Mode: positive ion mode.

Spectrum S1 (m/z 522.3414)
110.0956:105[C7H12N+] 416.3131:38[C26H42NO3+ (C3H6O4 lost)] 434.3238:190[C26H44NO4+ (C3H4O3 lost)] 486.3170:24[C29H44NO5+ (2 H2O lost)] 504.3294:196[C29H46NO6+ (H2O lost)] 522.3375:999[C29H48NO7+ (precursor)]
Assignment: Best ion formula, uncertain: C29H48NO7+. It comes off at 6.0 min.

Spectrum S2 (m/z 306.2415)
69.0693:9[C5H9+] 81.0692:17[C6H9+] 83.0849:9[C6H11+] 84.0437:6[C4H6NO+] 88.0385:6[C3H6NO2+] 93.0692:8[C7H9+] 95.0848:53[C7H11+] 97.1004:6[C7H13+] 98.0956:7[C6H12N+] 100.0385:10[C4H6NO2+] 102.0542:46[C4H8NO2+] 107.0847:20[C8H11+ (C11H21NO2 lost)] 109.1004:66[C8H13+ (C11H19NO2 lost)] 119.0848:9[C9H11+ (C10H21NO2 lost)] 121.1003:23[C9H13+ (C10H19NO2 lost)] 123.1160:41[C9H15+ (C10H17NO2 lost)] 135.1159:26[C10H15+ (C9H17NO2 lost)] 137.1317:9[C10H17+ (C9H15NO2 lost)] 142.0854:7[C7H12NO2+ (C12H20 lost)] 147.1159:5[C11H15+ (C8H17NO2 lost)] 149.1316:21[C11H17+ (C8H15NO2 lost)] 161.1316:6[C12H17+ (C7H15NO2 lost)] 163.1472:107[C12H19+ (C7H13NO2 lost)] 164.1507:9 170.1166:48[C9H16NO2+ (C10H16 lost)] 181.1577:29[C12H21O+ (C7H11NO lost)] 184.1322:6[C10H18NO2+ (C9H14 lost)] 196.1322:6[C11H18NO2+ (C8H14 lost)] 217.1940:8[C16H25+ (C3H7NO2 lost)] 219.2094:7[C16H27+ (C3H5NO2 lost)] 246.2203:39[C17H28N+ (C2H4O2 lost)] 247.2235:5 262.2515:26[C18H32N+ (CO2 lost)] 264.2307:40[C17H30NO+ (C2H2O lost)] 288.2307:11[C19H30NO+ (H2O lost)] 306.2410:999[C19H32NO2+ (precursor)]
Assignment: Composition C19H32NO2+; not identified further. It comes off at 5.5 min.

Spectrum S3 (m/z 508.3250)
110.0956:204[C7H12N+] 434.3237:218[C26H44NO4+ (C2H2O3 lost)] 435.3271:46 472.3025:162[C28H42NO5+ (2 H2O lost)] 473.3057:40 490.3133:959[C28H44NO6+ (H2O lost)] 491.3166:260 508.3236:999[C28H46NO7+ (precursor)]
Assignment: Composition C28H46NO7+; not identified further. It comes off at 5.4 min.

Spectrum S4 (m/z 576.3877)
114.0542:61[C5H8NO2+] 132.0647:40[C5H10NO3+] 166.1218:295[C10H16NO+] 490.3123:76[C28H44NO6+ (C5H10O lost)] 540.3652:100[C33H50NO5+ (2 H2O lost)] 558.3755:999[C33H52NO6+ (H2O lost)] 576.3883:195[C33H54NO7+ (precursor)]
Assignment: Best ion formula, uncertain: C33H54NO7+. It comes off at 6.0 min.

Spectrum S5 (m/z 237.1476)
99.0436:9[C5H7O2+ (C9H14O lost)] 119.0852:7[C9H11+ (C5H10O3 lost)] 121.0642:8[C8H9O+ (C6H12O2 lost)] 133.1008:8[C10H13+ (C4H8O3 lost)] 135.0796:9[C9H11O+ (C5H10O2 lost)] 135.1167:6[C10H15+ (C4H6O3 lost)] 137.0587:12[C8H9O2+ (C6H12O lost)] 139.0743:8[C8H11O2+ (C6H10O lost)] 149.0948:9[C10H13O+ (C4H8O2 lost)] 149.1323:6[C11H17+ (C3H4O3 lost)] 153.0892:10[C9H13O2+ (C5H8O lost)] 159.1159:100[C12H15+ (C2H6O3 lost)] 163.0742:29[C10H11O2+ (C4H10O lost)] 163.1108:8[C11H15O+ (C3H6O2 lost)] 173.1317:11[C13H17+ (CH2O2 + H2O lost)] 177.0540:7 177.0900:14[C11H13O2+ (C3H8O lost)] 177.1265:46[C12H17O+ (C2H4O2 lost)] 179.1055:9[C11H15O2+ (C3H6O lost)] 181.0849:70[C10H13O3+ (C4H8 lost)] 191.1059:14[C12H15O2+ (C2H6O lost)] 191.1414:14[C13H19O+ (CH2O2 lost)] 195.1153:9 195.1376:7[C12H19O2+ (C2H2O lost)] 201.1254:12[C14H17O+ (2 H2O lost)] 205.0494:7 209.0949:14 209.1317:13 219.0991:10 219.1365:64[C14H19O2+ (H2O lost)] 237.1463:999[C14H21O3+ (precursor)]
Assignment: Composition C14H21O3+; not identified further. It comes off at 5.8 min.

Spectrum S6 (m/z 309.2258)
57.0330:64[C3H5O+] 59.0486:999[C3H7O+] 99.0795:44[C6H11O+] 117.0902:706[C6H13O2+ (C9H20O4 lost)] 175.1321:98[C9H19O3+ (C6H14O3 lost)] 291.1250:41 291.1584:51
Assignment: C15H33O6+; most likely C15H32O6 as [M+H]+. No structure assigned. Likely class: Organooxygen compounds. It comes off at 5.0 min.
Ranked candidates for C15H32O6 [M+H]+: PPG (5), CC(O)COC(C)COC(C)COC(C)COC(C)CO, p=30%; CC(O)COCC(C)OC(C)COCC(C)OC(C)CO, p=4%; CC(O)COC(C)COCC(C)OCC(C)OCC(C)O, p=4%; something else, p=62%

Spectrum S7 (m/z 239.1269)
89.0590:275[C4H9O2+ (C9H10O2 lost)] 109.0639:26[C7H9O+ (C6H10O3 lost)] 112.0510:160 121.1002:27[C9H13+ (C4H6O4 lost)] 133.0851:124[C6H13O3+ (C7H6O lost)] 137.0583:32[C8H9O2+ (C5H10O2 lost)] 137.0945:36[C9H13O+ (C4H6O3 lost)] 139.0744:83[C8H11O2+ (C5H8O2 lost)] 151.1106:29[C10H15O+ (C3H4O3 lost)] 169.0997:29 175.1101:38[C12H15O+ (CH2O2 + H2O lost)] 179.0686:54[C10H11O3+ (C3H8O lost)] 179.1056:76[C11H15O2+ (C2H4O2 lost)] 181.0835:30 183.0790:35 183.1160:44 193.0846:64[C11H13O3+ (C2H6O lost)] 193.0998:53 193.1213:46[C12H17O2+ (CH2O2 lost)] 195.1150:40 197.0792:160[C10H13O4+ (C3H6 lost)] 197.0948:52 197.1319:44 203.1051:28[C13H15O2+ (2 H2O lost)] 210.9599:34 211.0730:63 211.1102:166 211.1467:66 221.0946:30 221.1152:74[C13H17O3+ (H2O lost)] 221.1318:30 224.0809:29 224.1170:34 239.1255:999[C13H19O4+ (precursor)]
Assignment: Composition C13H19O4+; not identified further. It comes off at 4.9 min.

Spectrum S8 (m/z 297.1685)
103.0382:41[C4H7O3+ (C12H18O2 lost)] 117.0538:999[C5H9O3+ (C11H16O2 lost)] 139.0747:75[C8H11O2+ (C8H14O3 lost)] 163.1111:52[C11H15O+ (C5H10O4 lost)] 167.0692:362[C9H11O3+ (C7H14O2 lost)] 177.1264:67[C12H17O+ (C4H8O4 lost)] 195.1368:932[C12H19O2+ (C4H6O3 lost)] 205.1209:51[C13H17O2+ (C3H8O3 lost)] 223.1315:148[C13H19O3+ (C3H6O2 lost)] 237.0909:44 237.1274:68 241.1045:98 251.1451:67 255.1356:62 269.1172:45 269.1524:77 297.1703:375[C16H25O5+ (precursor)]
Assignment: Best ion formula, uncertain: C16H25O5+. It comes off at 5.1 min.

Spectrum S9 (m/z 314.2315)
85.0277:534[C4H5O2+] 135.1161:31[C10H15+ (C7H17NO4 lost)] 144.1010:34[C7H14NO2+ (C10H18O2 lost)] 153.1264:164[C10H17O+ (C7H15NO3 lost)] 157.0486:127[C7H9O4+ (C10H23N lost)] 171.1367:68[C10H19O2+ (C7H13NO2 lost)] 255.1577:654[C14H23O4+ (C3H9N lost)] 314.2308:999[C17H32NO4+ (precursor)]
Assignment: acylcarnitine; CAR 10:1; C17H31NO4; [M+H]+. It comes off at 6.1 min.

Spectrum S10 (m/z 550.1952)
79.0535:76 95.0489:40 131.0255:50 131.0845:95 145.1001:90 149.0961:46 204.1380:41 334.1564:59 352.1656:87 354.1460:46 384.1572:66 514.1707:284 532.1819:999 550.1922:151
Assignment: No annotation. It comes off at 4.9 min.

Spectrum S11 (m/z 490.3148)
110.0957:567[C7H12N+] 111.0990:38 416.3137:133[C26H42NO3+ (C2H2O3 lost)] 417.3167:37 454.2925:23[C28H40NO4+ (2 H2O lost)] 462.3193:33[C27H44NO5+ (CO lost)] 472.3034:551[C28H42NO5+ (H2O lost)] 473.3066:168 490.3138:999[C28H44NO6+ (precursor)]
Assignment: Best ion formula, uncertain: C28H44NO6+. It comes off at 6.0 min.

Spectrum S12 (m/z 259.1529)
83.0848:57[C6H11+ (C7H12O5 lost)] 97.1004:340[C7H13+ (C6H10O5 lost)] 107.0847:147[C8H11+ (C5H12O5 lost)] 125.0952:999[C8H13O+ (C5H10O4 lost)] 135.0796:161[C9H11O+ (C4H12O4 lost)] 143.1057:60[C8H15O2+ (C5H8O3 lost)] 153.0901:209[C9H13O2+ (C4H10O3 lost)] 157.1214:104[C9H17O2+ (C4H6O3 lost)] 171.1006:242[C9H15O3+ (C4H8O2 lost)] 185.1161:43[C10H17O3+ (C3H6O2 lost)] 189.1111:536[C9H17O4+ (C4H6O lost)] 203.1266:562[C10H19O4+ (C3H4O lost)] 259.1515:640[C13H23O5+ (precursor)]
Assignment: Composition C13H23O5+; not identified further. It comes off at 5.6 min.

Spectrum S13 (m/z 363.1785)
151.0747:25[C9H11O2+] 159.0796:27[C11H11O+] 164.0702:33 175.0748:26[C11H11O2+ (C9H16O4 lost)] 177.0904:27[C11H13O2+ (C9H14O4 lost)] 179.1059:26[C11H15O2+ (C9H12O4 lost)] 189.1270:28[C13H17O+ (C7H10O5 lost)] 213.1269:26[C15H17O+ (C5H10O5 lost)] 215.1061:32[C14H15O2+ (C6H12O4 lost)] 219.1007:27[C13H15O3+ (C7H12O3 lost)] 243.1361:36[C16H19O2+ (C4H8O4 lost)] 257.1518:57[C17H21O2+ (C3H6O4 lost)] 267.1382:25 271.1290:39 271.1683:26[C18H23O2+ (C2H4O4 lost)] 273.1479:29 275.1606:38 281.1532:26 285.1121:28 285.1464:47[C18H21O3+ (C2H6O3 lost)] 289.1435:29 299.1266:25[C18H19O4+ (C2H8O2 lost)] 299.1623:102[C19H23O3+ (CH2O2 + H2O lost)] 301.1777:36[C19H25O3+ (CH2O3 lost)] 303.1222:50 303.1583:70 313.1063:27 317.1375:43 317.1729:112[C19H25O4+ (CH2O2 lost)] 319.1526:29[C18H23O5+ (C2H4O lost)] 327.1579:71[C20H23O4+ (2 H2O lost)] 331.1180:30 331.1539:34 345.1311:47 345.1682:225[C20H25O5+ (H2O lost)] 363.1770:999[C20H27O6+ (precursor)]
Assignment: C20H27O6+; most likely C20H26O6 as [M+H]+. No structure assigned. It comes off at 5.9 min.

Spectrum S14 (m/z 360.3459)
135.0789:49 193.1206:100 294.3131:43[C20H40N+ (CH6O3 lost)] 300.0959:40 306.3141:55[C21H40N+ (3 H2O lost)] 324.3237:999[C21H42NO+ (2 H2O lost)] 342.1695:66 342.3343:555[C21H44NO2+ (H2O lost)] 360.3435:262[C21H46NO3+ (precursor)]
Assignment: C21H46NO3+; most likely C21H45NO3 as [M+H]+. No structure assigned. It comes off at 5.5 min.

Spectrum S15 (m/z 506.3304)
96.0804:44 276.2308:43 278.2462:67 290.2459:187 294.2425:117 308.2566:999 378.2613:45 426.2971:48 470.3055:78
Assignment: Not annotated. It comes off at 5.8 min.

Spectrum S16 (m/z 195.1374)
89.0591:147 107.0848:36[C8H11+ (C4H8O2 lost)] 111.0796:65[C7H11O+ (C5H8O lost)] 121.1005:213[C9H13+ (C3H6O2 lost)] 133.0853:73 135.0800:61[C9H11O+ (C3H8O lost)] 135.1161:110[C10H15+ (C2H4O2 lost)] 137.0954:778[C9H13O+ (C3H6O lost)] 149.0956:58[C10H13O+ (C2H6O lost)] 149.1320:76[C11H17+ (CH2O2 lost)] 153.0903:52[C9H13O2+ (C3H6 lost)] 159.1159:37[C12H15+ (2 H2O lost)] 167.0842:56 177.1265:265[C12H17O+ (H2O lost)] 180.0921:55 195.1359:999[C12H19O2+ (precursor)]
Assignment: Composition C12H19O2+; not identified further. It comes off at 5.9 min.

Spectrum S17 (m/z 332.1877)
167.0882:61[C10H15S+ (C6H15NO4 lost)] 169.1035:255[C10H17S+ (C6H13NO4 lost)] 184.1144:186[C10H18NS+ (C6H12O4 lost)] 186.1301:125[C10H20NS+ (C6H10O4 lost)] 198.1477:268[C11H20NO2+ (C5H10O2S lost)] 202.1248:677[C10H20NOS+ (C6H10O3 lost)] 213.0942:53 230.1193:80[C11H20NO2S+ (C5H10O2 lost)] 248.1300:999[C11H22NO3S+ (C5H8O lost)] 270.1871:57[C15H28NOS+ (CH2O3 lost)] 286.1809:40[C15H28NO2S+ (CH2O2 lost)] 296.1661:160[C16H26NO2S+ (2 H2O lost)] 314.1764:52[C16H28NO3S+ (H2O lost)] 332.1860:235[C16H30NO4S+ (precursor)]
Assignment: C16H30NO4S+; most likely C16H29NO4S as [M+H]+. No structure assigned. It comes off at 6.1 min.

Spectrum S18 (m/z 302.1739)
74.0595:94[C3H8NO+] 135.0797:999[C9H11O+ (C9H13NO2 lost)] 136.0829:66 267.1366:209[C18H19O2+ (H2O + NH3 lost)] 302.1736:886[C18H24NO3+ (precursor)]
Assignment: Composition C18H24NO3+; not identified further. Likely class: Benzene and substituted derivatives. It comes off at 5.0 min.

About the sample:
Source given for the study: environmental samples
Acquired on: LTQ Orbitrap Elite
This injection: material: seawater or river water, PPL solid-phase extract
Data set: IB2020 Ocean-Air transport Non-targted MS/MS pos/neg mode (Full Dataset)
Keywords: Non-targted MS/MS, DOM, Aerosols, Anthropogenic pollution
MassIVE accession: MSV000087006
